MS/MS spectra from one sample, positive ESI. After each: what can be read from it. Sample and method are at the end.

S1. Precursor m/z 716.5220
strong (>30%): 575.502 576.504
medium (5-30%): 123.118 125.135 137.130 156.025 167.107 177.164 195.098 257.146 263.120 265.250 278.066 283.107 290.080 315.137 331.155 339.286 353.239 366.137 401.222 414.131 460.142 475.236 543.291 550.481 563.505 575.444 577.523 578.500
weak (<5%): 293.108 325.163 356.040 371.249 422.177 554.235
Fragments are those of a phosphatidylethanolamine. Mass fits PE 34:2, C39H74NO8P, as [M+H]+. tR 652 s.
Annotated peaks: 577.523 = C37H69O4+ | 575.502 = C37H67O4+ | 575.444 = C32H64O6P+ | 563.505 = C36H67O4+ | 339.286 = C21H39O3+ | 283.107 = C14H20O4P+ | 265.250 = C18H33O+ | 177.164 = C13H21+ | 167.107 = C10H15O2+ | 123.118 = C9H15+

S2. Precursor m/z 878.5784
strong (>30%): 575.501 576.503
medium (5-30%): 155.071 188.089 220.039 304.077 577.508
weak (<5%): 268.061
Ion C45H85NO13P+, likely [M+H]+ of C45H84NO13P; structure open. tR 633 s.
Chance of each structure for C45H84NO13P [M+H]+: CCCCCC=CCC=CCCCCCCCC(=O)OC(COC(=O)CCCCCCCCCCCCCCC)COP(=O)(O)OCCNCC1(O)OCC(O)C(O)C1O 0.30 | other 0.70
Annotated peaks: 155.071 = C8H11O3+

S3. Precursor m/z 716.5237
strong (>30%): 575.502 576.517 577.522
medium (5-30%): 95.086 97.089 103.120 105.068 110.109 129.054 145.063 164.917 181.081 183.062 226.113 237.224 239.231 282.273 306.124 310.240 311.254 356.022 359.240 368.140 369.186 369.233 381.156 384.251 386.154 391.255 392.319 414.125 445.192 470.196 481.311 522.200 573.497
Fragments are those of a phosphatidylethanolamine. Mass fits PE 34:2, C39H74NO8P, as [M+H]+. tR 645 s.
Annotated peaks: 577.522 = C37H69O4+ | 575.502 = C37H67O4+ | 573.497 = C34H70O4P+ | 392.319 = C24H42NO3+ | 310.240 = C18H32NO3+ | 306.124 = C16H21NO3P+ | 237.224 = C16H29O+ | 129.054 = C6H9O3+ | 95.086 = C7H11+

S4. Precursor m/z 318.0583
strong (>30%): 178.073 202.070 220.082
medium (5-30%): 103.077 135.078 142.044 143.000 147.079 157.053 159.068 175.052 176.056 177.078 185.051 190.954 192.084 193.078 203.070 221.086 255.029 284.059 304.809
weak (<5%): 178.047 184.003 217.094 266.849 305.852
Ion C9H13N5O6P+, likely [M+H]+ of C9H12N5O6P; structure open. Class: Pteridines and derivatives. tR 1016 s.
Annotated peaks: 255.029 = C8H8N4O4P+ (CH5NO2 lost) | 220.082 = C9H10N5O2+ (H3PO4 lost) | 177.078 = C8H9N4O+ | 103.077 = C5H11O2+

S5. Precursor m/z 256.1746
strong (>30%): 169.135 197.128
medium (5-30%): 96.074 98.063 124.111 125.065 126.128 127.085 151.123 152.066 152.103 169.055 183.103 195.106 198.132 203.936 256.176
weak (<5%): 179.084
Ion C11H22N5O2+, likely [M+H]+ of C11H21N5O2; structure open. Class: Carboxylic acids and derivatives. tR 483 s.
Chance of each structure for C11H21N5O2 [M+H]+: CC(C)C1NC(=O)C(CCCNC(=N)N)NC1=O (in silico) 0.17 | other 0.83
Annotated peaks: 256.176 = C11H22N5O2+ (precursor) | 197.128 = C10H17N2O2+ (CH5N3 lost) | 169.135 = C9H17N2O+ (C2H5N3O lost) | 151.123 = C9H15N2+ | 126.128 = C8H16N+ | 124.111 = C8H14N+

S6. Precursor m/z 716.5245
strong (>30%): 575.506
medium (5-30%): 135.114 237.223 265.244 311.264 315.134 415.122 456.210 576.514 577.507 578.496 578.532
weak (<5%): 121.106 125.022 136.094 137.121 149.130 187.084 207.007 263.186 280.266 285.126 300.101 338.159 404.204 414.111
phosphatidylethanolamine; PE 34:2; C39H74NO8P; [M+H]+. tR 651 s.
Annotated peaks: 575.506 = C37H67O4+ | 315.134 = C15H24O5P+ | 280.266 = C18H34NO+ | 263.186 = C13H27O5+ | 237.223 = C16H29O+ | 125.022 = C6H5O3+

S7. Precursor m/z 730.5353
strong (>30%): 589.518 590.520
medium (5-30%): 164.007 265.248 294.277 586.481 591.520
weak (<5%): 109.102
Fragments are those of a phosphatidylethanolamine. Mass fits PE 35:2, C40H76NO8P, as [M+H]+. tR 856 s.
Annotated peaks: 589.518 = C38H69O4+ | 294.277 = C19H36NO+ | 109.102 = C8H13+

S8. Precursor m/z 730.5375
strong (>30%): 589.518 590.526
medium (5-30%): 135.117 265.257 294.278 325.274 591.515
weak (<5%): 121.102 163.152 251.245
Fragments are those of a phosphatidylethanolamine. Mass fits PE 35:2, C40H76NO8P, as [M+H]+. tR 662 s.
Annotated peaks: 590.526 = C34H73NO4P+ | 589.518 = C38H69O4+ | 325.274 = C20H37O3+ | 294.278 = C19H36NO+ | 135.117 = C10H15+ | 121.102 = C9H13+

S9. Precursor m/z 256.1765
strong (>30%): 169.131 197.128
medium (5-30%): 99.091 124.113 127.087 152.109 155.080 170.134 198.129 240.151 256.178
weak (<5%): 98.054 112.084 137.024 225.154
Ion C11H22N5O2+, likely [M+H]+ of C11H21N5O2; structure open. Class: Carboxylic acids and derivatives. tR 488 s.
Chance of each structure for C11H21N5O2 [M+H]+: CC(C)C1NC(=O)C(CCCNC(=N)N)NC1=O (in silico) 0.17 | other 0.83
Annotated peaks: 256.178 = C11H22N5O2+ (precursor) | 197.128 = C10H17N2O2+ (CH5N3 lost) | 155.080 = C7H11N2O2+ | 127.087 = C6H11N2O+ | 124.113 = C8H14N+ | 99.091 = C5H11N2+

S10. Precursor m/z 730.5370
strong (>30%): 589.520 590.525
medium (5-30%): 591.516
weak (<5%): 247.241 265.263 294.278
Fragments are those of a phosphatidylethanolamine. Mass fits PE 35:2, C40H76NO8P, as [M+H]+. tR 660 s.
Annotated peaks: 589.520 = C38H69O4+ | 294.278 = C19H36NO+ | 247.241 = C18H31+

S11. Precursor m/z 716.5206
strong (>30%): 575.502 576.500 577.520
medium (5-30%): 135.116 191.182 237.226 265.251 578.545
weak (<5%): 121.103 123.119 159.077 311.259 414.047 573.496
Level 3: PE 34:2 | C39H74NO8P | [M+H]+. tR 862 s.
Annotated peaks: 577.520 = C37H69O4+ | 576.500 = C36H66NO4+ | 575.502 = C37H67O4+ | 311.259 = C19H35O3+ | 265.251 = C18H33O+ | 135.116 = C10H15+ | 121.103 = C9H13+

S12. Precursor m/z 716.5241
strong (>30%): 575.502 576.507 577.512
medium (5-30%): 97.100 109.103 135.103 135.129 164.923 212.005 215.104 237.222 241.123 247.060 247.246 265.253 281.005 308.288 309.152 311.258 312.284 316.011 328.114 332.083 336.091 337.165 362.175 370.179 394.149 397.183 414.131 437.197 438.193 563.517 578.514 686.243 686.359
Level 3: PE 34:2 | C39H74NO8P | [M+H]+. tR 641 s.
Annotated peaks: 576.507 = C33H71NO4P+ | 575.502 = C37H67O4+ | 563.517 = C33H72O4P+ | 311.258 = C19H35O3+ | 265.253 = C18H33O+ | 237.222 = C16H29O+ | 215.104 = C7H20O5P+ | 109.103 = C8H13+ | 97.100 = C7H13+

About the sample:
Study organism: Colostethus panamansis
Mass spectrometer: maXis
Study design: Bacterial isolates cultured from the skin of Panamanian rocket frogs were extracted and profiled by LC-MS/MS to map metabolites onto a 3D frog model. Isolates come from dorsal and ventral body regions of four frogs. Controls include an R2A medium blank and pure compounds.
Setting: dorsal skin
Extract: ethyl acetate
Medium: R2A broth
Dataset: 3D molecular cartography of the Panamanian rocket frog Colostethus panamansis (Dendrobatidae)
